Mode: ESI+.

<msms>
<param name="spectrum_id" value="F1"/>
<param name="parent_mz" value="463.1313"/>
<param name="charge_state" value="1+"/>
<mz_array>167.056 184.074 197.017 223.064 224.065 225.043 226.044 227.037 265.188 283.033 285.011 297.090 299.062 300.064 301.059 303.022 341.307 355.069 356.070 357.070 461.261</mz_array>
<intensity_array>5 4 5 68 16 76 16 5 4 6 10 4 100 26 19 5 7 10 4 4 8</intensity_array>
<annotation>"" "" "" "" "" "" "" "" "" "" "" "C19H12F3+ (loss of C4H10N2O3S)" "C16H9F2N2O2+ (loss of C7H13FOS)" "" "C16H8F3N2O+ (loss of C7H14O2S)" "" "" "C19H10F3N2O2+ (loss of C4H12OS)" "" "C18H14FN2O3S+ (loss of C5H8F2)" ""</annotation>
</msms>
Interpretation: Ion formula C23H22F3N2O3S+; adduct and structure open. Retention 462 s.

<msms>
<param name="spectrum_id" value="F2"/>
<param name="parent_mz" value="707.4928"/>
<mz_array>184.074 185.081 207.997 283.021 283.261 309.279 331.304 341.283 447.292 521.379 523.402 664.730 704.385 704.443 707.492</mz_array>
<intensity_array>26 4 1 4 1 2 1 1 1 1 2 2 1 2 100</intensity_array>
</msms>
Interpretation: Unassigned. Retention 449 s.

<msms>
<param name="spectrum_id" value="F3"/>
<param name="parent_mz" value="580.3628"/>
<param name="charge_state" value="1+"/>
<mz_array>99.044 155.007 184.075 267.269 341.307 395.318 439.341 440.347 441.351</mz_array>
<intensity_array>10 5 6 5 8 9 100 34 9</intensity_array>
<annotation>"C5H7O2+" "" "C12H10NO+" "C18H35O+" "C21H41O3+" "" "C26H47O5+ (loss of C2H8NO4P)" "" ""</annotation>
</msms>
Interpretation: Ion formula C28H55NO9P+; adduct and structure open. Likely class: Glycerophospholipids. Retention 441 s.

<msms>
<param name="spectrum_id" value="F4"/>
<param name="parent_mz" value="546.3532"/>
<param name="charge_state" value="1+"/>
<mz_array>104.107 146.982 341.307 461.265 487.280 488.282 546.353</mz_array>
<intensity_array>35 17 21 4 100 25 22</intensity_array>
<annotation>"C5H14NO+" "C2H5NaO4P+" "C24H39N+•" "" "C23H45NaO7P+ (loss of C3H9N)" "" "C26H54NNaO7P+ (precursor)"</annotation>
</msms>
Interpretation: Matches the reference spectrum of LPC 18:0: C26H54NO7P, ion [M+Na]+. Compound class: lysophosphatidylcholine. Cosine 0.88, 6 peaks. Retention 423 s.

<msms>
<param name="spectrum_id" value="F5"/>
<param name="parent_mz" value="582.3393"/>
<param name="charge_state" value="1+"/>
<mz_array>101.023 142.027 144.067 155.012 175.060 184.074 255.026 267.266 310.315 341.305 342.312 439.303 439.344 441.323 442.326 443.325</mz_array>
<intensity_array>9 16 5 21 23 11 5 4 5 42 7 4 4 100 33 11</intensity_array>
<annotation>"C4H5O3+" "C2H9NO4P+" "C6H10NO3+" "" "C7H11O5+" "C5H15NO4P+" "" "" "" "C21H41O3+" "" "" "C26H47O5+ (loss of CH6NO5P)" "C25H45O6+ (loss of C2H8NO4P)" "" ""</annotation>
</msms>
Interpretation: Ion formula C27H53NO10P+; adduct and structure open. Likely class: Glycerophospholipids. Retention 428 s.

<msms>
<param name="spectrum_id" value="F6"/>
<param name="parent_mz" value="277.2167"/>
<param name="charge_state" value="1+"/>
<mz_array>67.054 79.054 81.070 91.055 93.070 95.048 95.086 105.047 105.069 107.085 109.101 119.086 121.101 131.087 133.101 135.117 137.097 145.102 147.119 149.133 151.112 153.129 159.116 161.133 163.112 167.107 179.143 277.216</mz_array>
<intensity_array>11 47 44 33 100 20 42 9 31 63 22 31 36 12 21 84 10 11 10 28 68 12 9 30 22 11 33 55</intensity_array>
<annotation>"C5H7+" "C6H7+ (loss of C12H22O2)" "C6H9+ (loss of C12H20O2)" "C7H7+ (loss of C11H22O2)" "C7H9+ (loss of C11H20O2)" "" "C7H11+ (loss of C11H18O2)" "" "C8H9+ (loss of C10H20O2)" "C8H11+ (loss of C10H18O2)" "C8H13+ (loss of C10H16O2)" "C9H11+ (loss of C9H18O2)" "C9H13+ (loss of C9H16O2)" "" "C10H13+ (loss of C8H16O2)" "C10H15+ (loss of C8H14O2)" "C9H13O+ (loss of C9H16O)" "C11H13+ (loss of C7H16O2)" "" "C11H17+ (loss of C7H12O2)" "C10H15O+ (loss of C8H14O)" "C10H17O+ (loss of C8H12O)" "" "C12H17+ (loss of C6H12O2)" "C11H15O+ (loss of C7H14O)" "C10H15O2+ (loss of C8H14)" "C12H19O+ (loss of C6H10O)" "C18H29O2+ (precursor)"</annotation>
</msms>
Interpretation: Ion formula C18H29O2+; adduct and structure open. Retention 397 s.

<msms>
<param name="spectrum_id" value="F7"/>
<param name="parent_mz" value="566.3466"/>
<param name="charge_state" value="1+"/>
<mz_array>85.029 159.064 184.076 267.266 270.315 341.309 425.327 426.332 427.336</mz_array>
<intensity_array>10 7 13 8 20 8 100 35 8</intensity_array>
<annotation>"C4H5O2+" "" "C12H10NO+" "" "C18H40N+" "" "C25H45O5+ (loss of C2H8NO4P)" "" ""</annotation>
</msms>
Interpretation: Ion formula C27H53NO9P+; adduct and structure open. Likely class: Glycerophospholipids. Retention 435 s.

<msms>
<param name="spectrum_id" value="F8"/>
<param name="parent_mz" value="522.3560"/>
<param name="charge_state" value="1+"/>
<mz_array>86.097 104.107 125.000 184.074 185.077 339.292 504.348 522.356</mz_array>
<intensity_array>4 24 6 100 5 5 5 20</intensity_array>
<annotation>"C5H12N+" "C5H14NO+" "C2H6O4P+" "C5H15NO4P+" "" "" "" "C26H53NO7P+ (precursor)"</annotation>
</msms>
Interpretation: [M+H]+ of LPC 18:1, C26H52NO7P (rule-based lipid annotation). The chain is known only by its carbons and double bonds. Retention 395 s.

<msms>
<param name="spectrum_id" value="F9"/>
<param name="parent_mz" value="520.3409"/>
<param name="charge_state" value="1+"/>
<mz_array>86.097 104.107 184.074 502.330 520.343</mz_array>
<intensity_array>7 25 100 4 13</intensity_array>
<annotation>"C5H12N+" "C5H14NO+" "C5H15NO4P+" "C26H49NO6P+ (loss of H2O)" "C26H51NO7P+ (precursor)"</annotation>
</msms>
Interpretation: Lipid: LPC 18:2 (C26H50NO7P, [M+H]+). Retention 373 s.

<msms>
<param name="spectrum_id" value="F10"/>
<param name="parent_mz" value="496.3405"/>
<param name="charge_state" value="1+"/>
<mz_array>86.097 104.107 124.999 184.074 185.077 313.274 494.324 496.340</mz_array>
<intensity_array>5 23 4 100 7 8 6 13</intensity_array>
<annotation>"C5H12N+" "C5H14NO+" "" "C5H15NO4P+" "" "C19H37O3+ (loss of C5H14NO4P)" "" "C24H51NO7P+ (precursor)"</annotation>
</msms>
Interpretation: Level 3: LPC 16:0 | C24H50NO7P | [M+H]+. Retention 362 s.

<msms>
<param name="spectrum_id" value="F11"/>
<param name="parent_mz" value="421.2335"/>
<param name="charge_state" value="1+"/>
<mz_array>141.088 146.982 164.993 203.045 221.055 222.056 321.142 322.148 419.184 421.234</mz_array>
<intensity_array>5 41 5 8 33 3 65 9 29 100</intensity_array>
<annotation>"C6H14NaO2+" "C2H5NaO4P+" "" "C6H13NaO4P+" "C6H15NaO5P+" "" "" "" "" "C18H39NaO7P+ (precursor)"</annotation>
</msms>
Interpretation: [M+Na]+, C18H39O7P, CCCCOCCOP(=O)(OCCOCCCC)OCCOCCCC, Tri(butoxyethyl)phosphate [level 2]. (Organic phosphoric acids and derivatives). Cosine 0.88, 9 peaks. Retention 404 s.

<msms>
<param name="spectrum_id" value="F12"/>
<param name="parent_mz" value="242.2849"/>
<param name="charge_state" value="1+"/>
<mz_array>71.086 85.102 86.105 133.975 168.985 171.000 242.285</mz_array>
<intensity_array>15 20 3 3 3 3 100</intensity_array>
<annotation>"C5H11+ (loss of C11H25N)" "C6H13+ (loss of C10H23N)" "" "" "" "" "C16H36N+ (precursor)"</annotation>
</msms>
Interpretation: Ion formula C16H36N+; adduct and structure open. Likely class: Organonitrogen compounds. Retention 393 s.

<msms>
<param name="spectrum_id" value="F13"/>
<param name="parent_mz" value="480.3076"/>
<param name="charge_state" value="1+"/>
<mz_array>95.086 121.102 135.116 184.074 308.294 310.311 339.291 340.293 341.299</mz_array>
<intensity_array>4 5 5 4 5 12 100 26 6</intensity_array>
<annotation>"C7H11+" "C9H13+" "C10H15+" "" "" "C20H40NO+ (loss of C3H7O6P)" "C21H39O3+ (loss of C2H8NO4P)" "" ""</annotation>
</msms>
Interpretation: [M+H]+ of LPE 18:1, C23H46NO7P (rule-based lipid annotation). The chain is known only by its carbons and double bonds. Retention 385 s.

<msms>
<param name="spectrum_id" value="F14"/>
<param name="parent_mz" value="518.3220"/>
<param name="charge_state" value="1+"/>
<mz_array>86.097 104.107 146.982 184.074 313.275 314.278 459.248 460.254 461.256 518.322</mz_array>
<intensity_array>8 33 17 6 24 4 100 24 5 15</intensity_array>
<annotation>"C5H12N+" "C5H14NO+" "C2H5NaO4P+" "" "C19H37O3+" "" "C21H41NaO7P+ (loss of C3H9N)" "" "" "C24H50NNaO7P+ (precursor)"</annotation>
</msms>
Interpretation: Tentative: LPC 16:0 (C24H50NO7P, [M+Na]+). (lysophosphatidylcholine). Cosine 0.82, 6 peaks. Retention 385 s.

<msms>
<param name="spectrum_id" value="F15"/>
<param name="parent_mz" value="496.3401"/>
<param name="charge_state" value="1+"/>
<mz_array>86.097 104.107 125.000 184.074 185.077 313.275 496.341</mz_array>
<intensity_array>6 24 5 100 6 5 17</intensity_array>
<annotation>"C5H12N+" "C5H14NO+" "C2H6O4P+" "C5H15NO4P+" "" "C19H37O3+ (loss of C5H14NO4P)" "C24H51NO7P+ (precursor)"</annotation>
</msms>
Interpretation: lysophosphatidylcholine; LPC 16:0; C24H50NO7P; [M+H]+. Retention 385 s.

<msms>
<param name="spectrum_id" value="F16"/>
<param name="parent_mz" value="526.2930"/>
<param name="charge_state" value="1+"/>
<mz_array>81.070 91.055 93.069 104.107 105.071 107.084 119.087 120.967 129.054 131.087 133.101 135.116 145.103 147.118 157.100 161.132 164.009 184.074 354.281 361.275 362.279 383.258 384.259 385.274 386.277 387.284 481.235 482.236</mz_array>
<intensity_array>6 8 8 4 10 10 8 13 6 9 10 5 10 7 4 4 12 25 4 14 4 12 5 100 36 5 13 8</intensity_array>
<annotation>"C6H9+" "C7H7+" "C7H9+" "C5H14NO+" "C8H9+" "" "" "" "C6H9O3+" "C10H11+" "C10H13+" "" "" "" "C12H13+" "C12H17+" "" "C5H15NO4P+" "C24H36NO+ (loss of C3H9O6P)" "C23H37O3+ (loss of C4H8NO4P)" "" "" "" "C25H37O3+ (loss of C2H8NO4P)" "" "" "C25H38O7P+ (loss of C2H7N)" ""</annotation>
</msms>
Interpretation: Ion formula C27H45NO7P+; adduct and structure open. Likely class: Glycerophospholipids. Retention 367 s.

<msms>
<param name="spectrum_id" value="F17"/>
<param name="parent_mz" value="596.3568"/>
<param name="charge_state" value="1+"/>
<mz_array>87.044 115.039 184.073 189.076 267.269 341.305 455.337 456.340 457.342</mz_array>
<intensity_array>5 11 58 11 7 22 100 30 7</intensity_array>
<annotation>"C4H7O2+" "C5H7O3+" "C5H15NO4P+" "C8H13O5+" "C18H35O+" "C21H41O3+" "C26H47O6+ (loss of C2H8NO4P)" "" ""</annotation>
</msms>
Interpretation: Ion formula C28H55NO10P+; adduct and structure open. Likely class: Glycerophospholipids. Retention 429 s.

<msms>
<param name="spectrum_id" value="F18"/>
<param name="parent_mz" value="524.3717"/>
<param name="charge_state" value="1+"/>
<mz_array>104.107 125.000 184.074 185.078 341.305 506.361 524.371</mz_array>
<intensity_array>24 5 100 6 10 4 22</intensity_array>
<annotation>"C5H14NO+" "C2H6O4P+" "C5H15NO4P+" "" "C21H41O3+ (loss of C5H14NO4P)" "C26H53NO6P+ (loss of H2O)" "C26H55NO7P+ (precursor)"</annotation>
</msms>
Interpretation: lysophosphatidylcholine; LPC 18:0; C26H54NO7P; [M+H]+. Retention 422 s.

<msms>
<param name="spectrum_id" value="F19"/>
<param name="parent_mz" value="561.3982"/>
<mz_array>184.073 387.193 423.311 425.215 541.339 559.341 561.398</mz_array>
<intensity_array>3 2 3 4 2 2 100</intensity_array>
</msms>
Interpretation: No confident match or formula. Retention 432 s.

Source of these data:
The study covers: Mus musculus, Trypanosoma cruzi
Mass spectrometer: impact
Method: LC-MS C18 positive ESI, maXis Impact
